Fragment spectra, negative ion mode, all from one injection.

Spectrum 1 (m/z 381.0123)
**Small [≤ 10 %]** 175.025 [C6H7O6-],205.984
**Medium [10–30 %]** 301.056 [C12H13O9- (loss of SO3)],125.024 [C6H5O3-],96.960 [HO4S-],113.024 [C5H5O3-]
**Large [> 30 %]** 204.981 [C6H5O6S-]
What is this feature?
Ion C12H13O12S-, likely [M-H]- of C12H14O12S; structure open. (p = 0.99). RT 160 s. Energy setting: 35.

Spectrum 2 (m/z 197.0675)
**Small [≤ 10 %]** 97.041 [C4H5N2O-],182.044 [C6H6N4O3-•],160.841,151.061,140.046 [C5H6N3O2- (loss of C2H3NO)],153.092,110.024 [C5H4NO2- (loss of C2H5N3O)],155.053,112.051,170.076,127.051,111.043,44.998
**Medium [10–30 %]** 169.073 [C6H9N4O2- (loss of CO)],162.839
**Large [> 30 %]** 197.068 [precursor],154.049 [C5H6N4O2-•]
Annotation?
Composition C7H9N4O3-; not identified further. (p = 1.00). RT 160 s. Energy setting: 35.

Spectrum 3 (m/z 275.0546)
**Small [≤ 10 %]** 95.014,146.028,84.045 [C4H6NO-],259.999,170.057 [C6H8N3O3-],128.017,126.050
**Medium [10–30 %]** 239.078 [C9H11N4O4- (loss of HCl)]
**Large [> 30 %]** 125.047 [C4H5N4O-],162.023
Annotation?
Ion C9H12ClN4O4-, likely [M+Cl]- of C9H12N4O4; structure open. Another ion of the same compound would help confirm this. (p = 0.91). RT 162 s. Energy setting: 35.

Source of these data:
MS platform: Thermo Orbitrap Exploris 480
Run type: pooled QC
This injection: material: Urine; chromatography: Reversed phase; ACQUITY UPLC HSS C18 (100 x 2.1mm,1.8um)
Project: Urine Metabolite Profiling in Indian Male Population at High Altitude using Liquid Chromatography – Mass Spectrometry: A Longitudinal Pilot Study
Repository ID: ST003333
